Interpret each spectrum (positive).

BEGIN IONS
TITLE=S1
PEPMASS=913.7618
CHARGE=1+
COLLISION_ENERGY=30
71.0855 999 C5H11+
85.1010 886 C6H13+
632.8784 444
159.1161 418 C12H15+
143.9237 416
215.1863 399
237.1085 390
165.8889 349
133.1005 347 C10H13+
139.9089 344
87.8843 328
67.0540 325 C5H7+
END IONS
Tentative composition C56H106KO6+. RT 27.4 min.

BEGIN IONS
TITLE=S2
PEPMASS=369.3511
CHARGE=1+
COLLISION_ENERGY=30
369.3496 999 C27H45+ precursor
147.1166 917 C11H15+
161.1322 682 C12H17+
135.1163 545 C10H15+
109.1011 463 C8H13+
95.0852 424 C7H11+
81.0697 377 C6H9+
83.0852 287 C6H11+
175.1478 249 C13H19+
215.1789 239 C16H23+
149.1326 236 C11H17+
203.1799 222
121.1006 205 C9H13+
123.1166 200 C9H15+
133.1004 188 C10H13+
107.0853 177 C8H11+
119.0849 154 C9H11+
57.0700 148 C4H9+
259.2415 145 C19H31+
137.1326 132 C10H17+
233.2258 127 C17H29+
201.1630 124 C15H21+
217.1952 120 C16H25+
97.1013 112 C7H13+
69.0697 111 C5H9+
105.0697 110 C8H9+
71.0854 110 C5H11+
354.6785 103
END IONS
Composition C27H45+; not identified further. RT 27.6 min.

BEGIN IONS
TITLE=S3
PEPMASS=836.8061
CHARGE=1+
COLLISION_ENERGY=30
71.0854 999 C5H11+
85.1010 845 C6H13+
563.5410 465
537.5250 331
83.0851 265 C6H11+
69.0697 210 C5H9+
577.5182 207
97.1010 193 C7H13+
95.0852 179 C7H11+
81.0699 143 C6H9+
109.1010 110 C8H13+
111.1162 98 C8H15+
99.1168 79 C7H15+
551.4995 66
123.1169 64 C9H15+
67.0541 64 C5H7+
239.2370 49 C16H31O+
135.1167 39
113.1319 36
127.1481 36
125.1329 34
535.5067 32
149.1327 32
549.4886 32
265.2505 27
92.0077 25
565.5301 24
121.1010 24
END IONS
Ion C53H106NO5+, likely [M+NH4]+ of C53H102O5; structure open. RT 27.6 min.

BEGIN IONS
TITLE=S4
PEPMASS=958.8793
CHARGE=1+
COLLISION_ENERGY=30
659.5929 999
575.5020 730 C37H67O4+
687.6235 701
95.0852 627 C7H11+
81.0698 586 C6H9+
83.0852 480 C6H11+
97.1009 476 C7H13+
69.0698 426 C5H9+
109.1010 372 C8H13+
67.0541 326 C5H7+
135.1165 286 C10H15+
121.1008 272 C9H13+
123.1164 225 C9H15+
603.5326 225 C39H71O4+
265.2512 209 C18H33O+
111.1167 182 C8H15+
577.5196 152 C37H69O4+
149.1324 150 C11H17+
92.0102 149
93.0698 128 C7H9+
107.0852 115 C8H11+
85.1009 110 C6H13+
137.1326 105 C10H17+
71.0854 104 C5H11+
349.3450 94 C24H45O+
237.2199 83 C16H29O+
165.1638 74 C12H21+
685.6085 71
END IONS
Level 3: TG 58:3 | C61H112O6 | [M+NH4]+. RT 27.6 min.

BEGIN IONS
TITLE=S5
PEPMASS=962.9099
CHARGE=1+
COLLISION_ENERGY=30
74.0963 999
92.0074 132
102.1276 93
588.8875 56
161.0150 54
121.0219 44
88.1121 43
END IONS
Composition C61H120NO6+; not identified further. Likely class: Glycerolipids. RT 27.9 min.

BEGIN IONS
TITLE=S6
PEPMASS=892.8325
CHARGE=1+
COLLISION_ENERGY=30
591.5342 999 C38H71O4+
593.5466 826
95.0852 818 C7H11+
605.5471 632 C39H73O4+
81.0698 563 C6H9+
71.0854 496 C5H11+
109.1009 455 C8H13+
83.0852 440 C6H11+
97.1008 398 C7H13+
85.1010 379 C6H13+
619.5655 376 C40H75O4+
69.0697 308 C5H9+
67.0541 247 C5H7+
123.1166 234 C9H15+
577.5161 234 C37H69O4+
135.1165 178 C10H15+
121.1010 178 C9H13+
111.1166 175 C8H15+
607.5649 127 C39H75O4+
265.2504 126
563.4962 110
633.5743 89
149.1326 85 C11H17+
137.1320 83 C10H17+
253.2516 69 C17H33O+
267.2672 65 C18H35O+
579.5280 56
107.0854 54 C8H11+
END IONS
triacylglycerol; TG 53:1; C56H106O6; [M+NH4]+. Only the total of carbons and double bonds is known. RT 27.5 min.

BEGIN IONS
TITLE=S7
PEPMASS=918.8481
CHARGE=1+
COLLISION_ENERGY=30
95.0852 999 C7H11+
619.5640 902 C40H75O4+
81.0698 790 C6H9+
83.0852 726 C6H11+
97.1010 713 C7H13+
69.0698 680 C5H9+
109.1009 661 C8H13+
645.5781 429 C42H77O4+
67.0541 422 C5H7+
71.0855 420 C5H11+
563.5010 382 C36H67O4+
617.5497 354 C40H73O4+
121.1010 352 C9H13+
85.1010 348 C6H13+
591.5372 330
123.1165 328 C9H15+
647.5975 313 C42H79O4+
135.1167 307 C10H15+
659.5934 284 C43H79O4+
631.5639 276 C41H75O4+
111.1166 271 C8H15+
605.5461 263
577.5166 253 C37H69O4+
549.4849 245 C35H65O4+
535.4737 238
633.5775 175
603.5328 162 C39H71O4+
149.1324 148 C11H17+
END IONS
Lipid: TG 55:2 (C58H108O6, [M+NH4]+). RT 27.3 min.

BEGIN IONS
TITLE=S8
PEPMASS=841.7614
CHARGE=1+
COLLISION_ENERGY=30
841.7555 999 C53H102NaO5+ precursor
71.0854 127 C5H11+
85.1012 95 C6H13+
92.0106 50
780.3229 37
358.9966 34
606.1740 31
382.9309 31
101.8559 29
432.2055 29
144.0463 28
148.0733 28
END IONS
Tentative composition C53H102NaO5+. RT 27.6 min.

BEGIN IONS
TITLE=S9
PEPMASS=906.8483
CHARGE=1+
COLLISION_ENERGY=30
605.5468 999 C39H73O4+
607.5649 624 C39H75O4+
95.0852 546 C7H11+
81.0697 394 C6H9+
83.0852 377 C6H11+
71.0855 361 C5H11+
85.1010 346 C6H13+
109.1008 344 C8H13+
633.5766 344
577.5164 301 C37H69O4+
97.1009 283 C7H13+
69.0698 243 C5H9+
67.0541 180 C5H7+
123.1164 155 C9H15+
111.1164 145 C8H15+
265.2516 144 C18H33O+
121.1010 137 C9H13+
135.1164 125 C10H15+
137.1321 59 C10H17+
551.4999 59
93.0697 57 C7H9+
149.1325 54 C11H17+
267.2675 54 C18H35O+
79.0539 50 C6H7+
579.5333 48 C37H71O4+
247.2410 47 C18H31+
125.1318 42 C9H17+
341.3034 41 C21H41O3+
END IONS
Lipid: TG 54:1 (C57H108O6, [M+NH4]+). RT 27.8 min.

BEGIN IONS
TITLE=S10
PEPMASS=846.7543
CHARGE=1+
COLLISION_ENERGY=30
95.0853 999 C7H11+
81.0695 942 C6H9+
83.0853 815 C6H11+
69.0698 748 C5H9+
575.5021 671 C37H67O4+
121.1009 643 C9H13+
97.1010 542 C7H13+
67.0542 499 C5H7+
547.4689 489 C35H63O4+
135.1168 451 C10H15+
109.1008 413 C8H13+
107.0855 297 C8H11+
93.0699 283 C7H9+
111.1166 273 C8H15+
123.1170 259 C9H15+
237.2218 256
149.1326 245 C11H17+
137.1326 193 C10H17+
71.0854 147 C5H11+
92.0107 145
219.2102 126 C16H27+
339.2904 123 C24H37N+•
79.0542 110 C6H7+
163.1485 108 C12H19+
91.0543 96 C7H7+
153.1276 88 C10H17O+
125.0970 82
97.0643 80 C6H9O+
END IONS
Ion C53H100NO6+, likely [M+NH4]+ of C53H96O6; structure open. RT 27.8 min.

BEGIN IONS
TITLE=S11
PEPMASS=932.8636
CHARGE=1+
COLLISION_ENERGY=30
633.5764 999
95.0851 905 C7H11+
549.4865 795 C35H65O4+
81.0697 753 C6H9+
659.5933 728 C43H79O4+
83.0851 644 C6H11+
661.6071 624
109.1009 559 C8H13+
97.1009 548 C7H13+
69.0697 527 C5H9+
71.0854 404 C5H11+
67.0542 373 C5H7+
85.1010 336 C6H13+
121.1008 322 C9H13+
603.5320 319 C39H71O4+
577.5151 316
135.1165 303 C10H15+
123.1164 277 C9H15+
631.5665 272 C41H75O4+
605.5469 198 C39H73O4+
265.2527 182 C18H33O+
111.1163 179 C8H15+
93.0697 145 C7H9+
149.1329 130 C11H17+
107.0851 116 C8H11+
137.1326 106 C10H17+
349.3446 98 C24H45O+
239.2371 82 C16H31O+
END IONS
Level 3: TG 56:2 | C59H110O6 | [M+NH4]+. RT 27.7 min.

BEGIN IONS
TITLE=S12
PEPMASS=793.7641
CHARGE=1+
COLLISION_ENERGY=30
71.0855 999 C5H11+
57.0699 877 C4H9+
85.1010 739 C6H13+
57.0335 296 C3H5O+
537.5212 239 C35H69O3+
551.4999 126
95.0853 118 C7H11+
83.0852 118 C6H11+
109.1006 91 C8H13+
522.4576 84
81.0695 66 C6H9+
97.1014 63 C7H13+
69.0698 57 C5H9+
99.1165 53 C7H15+
92.0086 46
499.3144 44
67.0538 41 C5H7+
239.2355 39
696.6606 39
473.4402 36
111.1165 36
361.9402 34
END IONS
Ion C51H101O5+, likely [M+H]+ of C51H100O5; structure open. RT 27.7 min.

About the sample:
Species: Mus musculus
MS platform: Thermo Q Exactive Orbitrap
Preparation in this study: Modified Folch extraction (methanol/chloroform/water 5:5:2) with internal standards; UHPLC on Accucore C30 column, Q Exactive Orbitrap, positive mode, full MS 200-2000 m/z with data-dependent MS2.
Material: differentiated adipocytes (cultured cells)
Dose: 100 uM
Strain: 3T3-L1
Time: 96 h
Genotype: wild type
Treatment: even-chain fatty acid mix (FA 16:0, FA 16:1(9Z))
Dataset: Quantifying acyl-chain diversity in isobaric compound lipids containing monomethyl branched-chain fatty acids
